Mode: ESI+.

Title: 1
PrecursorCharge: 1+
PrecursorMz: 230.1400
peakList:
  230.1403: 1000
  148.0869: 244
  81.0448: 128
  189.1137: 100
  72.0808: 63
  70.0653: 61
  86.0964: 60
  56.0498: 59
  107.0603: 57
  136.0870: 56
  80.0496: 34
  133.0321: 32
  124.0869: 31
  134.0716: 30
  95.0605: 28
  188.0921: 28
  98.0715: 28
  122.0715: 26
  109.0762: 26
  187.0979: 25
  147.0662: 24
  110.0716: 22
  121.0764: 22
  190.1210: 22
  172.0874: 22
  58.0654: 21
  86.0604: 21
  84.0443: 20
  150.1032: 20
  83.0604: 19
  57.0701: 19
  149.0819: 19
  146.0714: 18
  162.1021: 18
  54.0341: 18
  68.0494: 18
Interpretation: Ion formula probably C12H16N5+. tR 4.7 min.
Annotated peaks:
m/z 230.1403 C12H16N5+ precursor
m/z 189.1137 C10H13N4+
m/z 187.0979 C10H11N4+
m/z 172.0874 C10H10N3+
m/z 162.1021 C9H12N3+
m/z 150.1032 C8H12N3+
m/z 149.0819 C7H9N4+
m/z 148.0869 C8H10N3+
m/z 147.0662 C7H7N4+
m/z 146.0714 C8H8N3+
m/z 136.0870 C7H10N3+
m/z 134.0716 C7H8N3+
m/z 124.0869 C6H10N3+
m/z 122.0715 C6H8N3+
m/z 121.0764 C7H9N2+
m/z 110.0716 C5H8N3+
m/z 109.0762 C6H9N2+
m/z 107.0603 C6H7N2+
m/z 98.0715 C4H8N3+
m/z 95.0605 C5H7N2+
m/z 86.0964 C5H12N+
m/z 83.0604 C4H7N2+
m/z 81.0448 C4H5N2+
m/z 80.0496 C5H6N+
m/z 72.0808 C4H10N+
m/z 70.0653 C4H8N+
m/z 68.0494 C4H6N+
m/z 58.0654 C3H8N+
m/z 57.0701 C4H9+
m/z 56.0498 C3H6N+
m/z 54.0341 C3H4N+

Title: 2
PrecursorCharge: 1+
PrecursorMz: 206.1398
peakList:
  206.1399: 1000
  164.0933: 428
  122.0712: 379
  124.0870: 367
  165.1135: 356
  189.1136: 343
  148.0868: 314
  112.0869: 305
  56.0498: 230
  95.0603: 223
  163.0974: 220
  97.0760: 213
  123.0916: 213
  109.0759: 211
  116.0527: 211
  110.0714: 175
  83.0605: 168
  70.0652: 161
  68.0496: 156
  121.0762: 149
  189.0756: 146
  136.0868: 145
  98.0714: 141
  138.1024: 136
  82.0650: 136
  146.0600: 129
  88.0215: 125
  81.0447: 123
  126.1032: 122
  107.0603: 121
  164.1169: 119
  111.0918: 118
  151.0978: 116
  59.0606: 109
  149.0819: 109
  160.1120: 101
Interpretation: Ion formula probably C10H16N5+. tR 4.7 min.
Annotated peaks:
m/z 206.1399 C10H16N5+ precursor
m/z 189.1136 C10H13N4+
m/z 165.1135 C8H13N4+
m/z 164.0933 C7H10N5+
m/z 163.0974 C8H11N4+
m/z 151.0978 C7H11N4+
m/z 149.0819 C7H9N4+
m/z 148.0868 C8H10N3+
m/z 138.1024 C7H12N3+
m/z 136.0868 C7H10N3+
m/z 126.1032 C6H12N3+
m/z 124.0870 C6H10N3+
m/z 123.0916 C7H11N2+
m/z 122.0712 C6H8N3+
m/z 121.0762 C7H9N2+
m/z 112.0869 C5H10N3+
m/z 111.0918 C6H11N2+
m/z 110.0714 C5H8N3+
m/z 109.0759 C6H9N2+
m/z 107.0603 C6H7N2+
m/z 98.0714 C4H8N3+
m/z 97.0760 C5H9N2+
m/z 95.0603 C5H7N2+
m/z 83.0605 C4H7N2+
m/z 82.0650 C5H8N+
m/z 81.0447 C4H5N2+
m/z 70.0652 C4H8N+
m/z 68.0496 C4H6N+
m/z 59.0606 C2H7N2+
m/z 56.0498 C3H6N+

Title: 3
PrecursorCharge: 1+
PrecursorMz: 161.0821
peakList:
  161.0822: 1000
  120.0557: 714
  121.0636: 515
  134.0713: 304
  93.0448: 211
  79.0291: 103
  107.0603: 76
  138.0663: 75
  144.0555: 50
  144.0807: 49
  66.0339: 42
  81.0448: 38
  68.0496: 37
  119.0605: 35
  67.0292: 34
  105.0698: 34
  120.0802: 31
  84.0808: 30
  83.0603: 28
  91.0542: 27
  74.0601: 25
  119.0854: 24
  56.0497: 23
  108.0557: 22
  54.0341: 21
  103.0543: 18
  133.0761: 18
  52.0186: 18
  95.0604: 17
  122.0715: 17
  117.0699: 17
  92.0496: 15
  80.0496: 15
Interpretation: Ion formula C8H9N4+; adduct and structure open. tR 4.7 min.
Annotated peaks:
m/z 161.0822 C8H9N4+ precursor
m/z 144.0555 C8H6N3+
m/z 134.0713 C7H8N3+
m/z 121.0636 C6H7N3+•
m/z 120.0557 C6H6N3+
m/z 119.0605 C7H7N2+
m/z 107.0603 C6H7N2+
m/z 93.0448 C5H5N2+
m/z 81.0448 C4H5N2+
m/z 79.0291 C4H3N2+
m/z 68.0496 C4H6N+
m/z 67.0292 C3H3N2+
m/z 66.0339 C4H4N+

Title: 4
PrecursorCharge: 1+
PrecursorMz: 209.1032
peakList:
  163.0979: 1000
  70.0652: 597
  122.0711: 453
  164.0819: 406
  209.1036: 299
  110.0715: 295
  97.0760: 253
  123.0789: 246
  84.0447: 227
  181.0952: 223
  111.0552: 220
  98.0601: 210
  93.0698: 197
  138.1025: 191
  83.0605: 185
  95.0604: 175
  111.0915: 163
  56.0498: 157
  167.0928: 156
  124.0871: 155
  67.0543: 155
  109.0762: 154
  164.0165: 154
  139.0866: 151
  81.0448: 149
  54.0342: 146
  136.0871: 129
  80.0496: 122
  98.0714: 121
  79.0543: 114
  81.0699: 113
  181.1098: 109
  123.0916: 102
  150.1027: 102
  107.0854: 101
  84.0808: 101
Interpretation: Ion formula C9H13N4O2+; adduct and structure open. tR 4.8 min.
Annotated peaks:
m/z 209.1036 C9H13N4O2+ precursor
m/z 167.0928 C7H11N4O+
m/z 164.0819 C8H10N3O+
m/z 163.0979 C8H11N4+
m/z 150.1027 C8H12N3+
m/z 139.0866 C7H11N2O+
m/z 138.1025 C7H12N3+
m/z 136.0871 C7H10N3+
m/z 124.0871 C6H10N3+
m/z 123.0916 C7H11N2+
m/z 123.0789 C6H9N3+•
m/z 122.0711 C6H8N3+
m/z 111.0915 C6H11N2+
m/z 111.0552 C5H7N2O+
m/z 110.0715 C5H8N3+
m/z 109.0762 C6H9N2+
m/z 98.0714 C4H8N3+
m/z 98.0601 C5H8NO+
m/z 97.0760 C5H9N2+
m/z 95.0604 C5H7N2+
m/z 93.0698 C7H9+
m/z 84.0808 C5H10N+
m/z 84.0447 C4H6NO+
m/z 83.0605 C4H7N2+
m/z 81.0699 C6H9+
m/z 81.0448 C4H5N2+
m/z 80.0496 C5H6N+
m/z 79.0543 C6H7+
m/z 70.0652 C4H8N+
m/z 67.0543 C5H7+
m/z 56.0498 C3H6N+
m/z 54.0342 C3H4N+
Candidates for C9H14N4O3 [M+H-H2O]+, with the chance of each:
22% Carnosine, NCCC(=O)NC(Cc1cnc[nH]1)C(=O)O
78% other

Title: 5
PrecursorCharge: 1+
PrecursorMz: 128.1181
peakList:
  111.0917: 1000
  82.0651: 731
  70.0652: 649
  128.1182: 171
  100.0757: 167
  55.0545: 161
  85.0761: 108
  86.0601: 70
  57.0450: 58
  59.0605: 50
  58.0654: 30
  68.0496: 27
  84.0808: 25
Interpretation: Ion formula C6H14N3+; adduct and structure open. tR 4.8 min.
Annotated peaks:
m/z 128.1182 C6H14N3+ precursor
m/z 111.0917 C6H11N2+
m/z 85.0761 C4H9N2+
m/z 82.0651 C5H8N+
m/z 70.0652 C4H8N+
m/z 59.0605 C2H7N2+
m/z 57.0450 C2H5N2+
m/z 55.0545 C4H7+

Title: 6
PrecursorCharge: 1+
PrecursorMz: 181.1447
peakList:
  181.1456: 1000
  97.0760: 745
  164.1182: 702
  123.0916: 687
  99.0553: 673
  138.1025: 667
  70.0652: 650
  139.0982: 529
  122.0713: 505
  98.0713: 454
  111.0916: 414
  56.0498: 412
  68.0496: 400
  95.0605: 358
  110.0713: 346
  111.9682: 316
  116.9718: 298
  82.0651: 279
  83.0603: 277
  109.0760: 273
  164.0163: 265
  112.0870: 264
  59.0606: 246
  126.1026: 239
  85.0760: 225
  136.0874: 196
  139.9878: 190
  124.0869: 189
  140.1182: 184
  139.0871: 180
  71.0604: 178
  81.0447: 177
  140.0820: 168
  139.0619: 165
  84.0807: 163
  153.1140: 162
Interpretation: Ion formula C9H17N4+; adduct and structure open. tR 4.8 min.
Annotated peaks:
m/z 181.1456 C9H17N4+ precursor
m/z 164.1182 C9H14N3+
m/z 153.1140 C7H13N4+
m/z 140.1182 C7H14N3+
m/z 139.0982 C6H11N4+
m/z 138.1025 C7H12N3+
m/z 136.0874 C7H10N3+
m/z 126.1026 C6H12N3+
m/z 124.0869 C6H10N3+
m/z 123.0916 C7H11N2+
m/z 122.0713 C6H8N3+
m/z 112.0870 C5H10N3+
m/z 111.0916 C6H11N2+
m/z 110.0713 C5H8N3+
m/z 109.0760 C6H9N2+
m/z 98.0713 C4H8N3+
m/z 97.0760 C5H9N2+
m/z 95.0605 C5H7N2+
m/z 85.0760 C4H9N2+
m/z 84.0807 C5H10N+
m/z 83.0603 C4H7N2+
m/z 82.0651 C5H8N+
m/z 81.0447 C4H5N2+
m/z 71.0604 C3H7N2+
m/z 70.0652 C4H8N+
m/z 68.0496 C4H6N+
m/z 59.0606 C2H7N2+
m/z 56.0498 C3H6N+

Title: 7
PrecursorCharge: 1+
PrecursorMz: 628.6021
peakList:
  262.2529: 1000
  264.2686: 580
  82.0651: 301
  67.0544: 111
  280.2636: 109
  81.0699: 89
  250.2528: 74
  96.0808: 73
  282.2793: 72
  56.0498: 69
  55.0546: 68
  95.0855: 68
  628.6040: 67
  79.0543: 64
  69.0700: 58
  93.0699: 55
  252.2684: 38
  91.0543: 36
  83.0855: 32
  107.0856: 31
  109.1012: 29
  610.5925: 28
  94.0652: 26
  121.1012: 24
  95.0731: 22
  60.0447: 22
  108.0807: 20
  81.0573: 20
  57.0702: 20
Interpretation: [M+H-H2O]+ of Cer 42:3;O2, C42H79NO3 (rule-based lipid annotation). tR 4.8 min.
Annotated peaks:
m/z 628.6040 C42H78NO2+ precursor
m/z 282.2793 C18H36NO+
m/z 280.2636 C18H34NO+
m/z 264.2686 C18H34N+
m/z 262.2529 C18H32N+
m/z 250.2528 C17H32N+
m/z 96.0808 C6H10N+
m/z 95.0855 C7H11+
m/z 93.0699 C7H9+
m/z 82.0651 C5H8N+
m/z 81.0699 C6H9+
m/z 79.0543 C6H7+
m/z 69.0700 C5H9+
m/z 67.0544 C5H7+
m/z 56.0498 C3H6N+
m/z 55.0546 C4H7+

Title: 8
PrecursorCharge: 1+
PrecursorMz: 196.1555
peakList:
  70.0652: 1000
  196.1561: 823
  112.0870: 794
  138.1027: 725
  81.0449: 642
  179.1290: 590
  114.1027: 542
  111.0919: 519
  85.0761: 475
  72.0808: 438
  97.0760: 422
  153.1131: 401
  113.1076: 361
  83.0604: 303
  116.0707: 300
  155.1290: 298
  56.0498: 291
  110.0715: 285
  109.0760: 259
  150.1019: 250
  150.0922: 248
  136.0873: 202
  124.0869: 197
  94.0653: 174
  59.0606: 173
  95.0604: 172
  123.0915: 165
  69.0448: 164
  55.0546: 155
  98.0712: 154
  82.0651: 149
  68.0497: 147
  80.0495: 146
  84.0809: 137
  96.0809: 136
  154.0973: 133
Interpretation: Ion formula C9H18N5+; adduct and structure open. tR 4.8 min.
Annotated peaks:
m/z 196.1561 C9H18N5+ precursor
m/z 179.1290 C9H15N4+
m/z 155.1290 C7H15N4+
m/z 153.1131 C7H13N4+
m/z 150.1019 C8H12N3+
m/z 138.1027 C7H12N3+
m/z 136.0873 C7H10N3+
m/z 124.0869 C6H10N3+
m/z 123.0915 C7H11N2+
m/z 114.1027 C5H12N3+
m/z 113.1076 C6H13N2+
m/z 112.0870 C5H10N3+
m/z 111.0919 C6H11N2+
m/z 110.0715 C5H8N3+
m/z 109.0760 C6H9N2+
m/z 98.0712 C4H8N3+
m/z 97.0760 C5H9N2+
m/z 96.0809 C6H10N+
m/z 95.0604 C5H7N2+
m/z 94.0653 C6H8N+
m/z 85.0761 C4H9N2+
m/z 84.0809 C5H10N+
m/z 83.0604 C4H7N2+
m/z 82.0651 C5H8N+
m/z 81.0449 C4H5N2+
m/z 80.0495 C5H6N+
m/z 72.0808 C4H10N+
m/z 70.0652 C4H8N+
m/z 69.0448 C3H5N2+
m/z 68.0497 C4H6N+
m/z 59.0606 C2H7N2+
m/z 56.0498 C3H6N+
m/z 55.0546 C4H7+

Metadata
Organism: Mus musculus
Mass spectrometer: Q Exactive
Preparation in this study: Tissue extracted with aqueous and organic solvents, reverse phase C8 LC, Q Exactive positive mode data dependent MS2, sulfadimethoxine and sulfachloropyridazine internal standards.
Sample: distance from anus: 35 cm; material: small intestine tissue; time: 89 days post infection; method: C8 reverse phase, positive mode, Q Exactive ddMS2; health: healthy; setting: jejunum; treatment: uninfected control
Data set: Mice GIMap Small-Intestine Positive
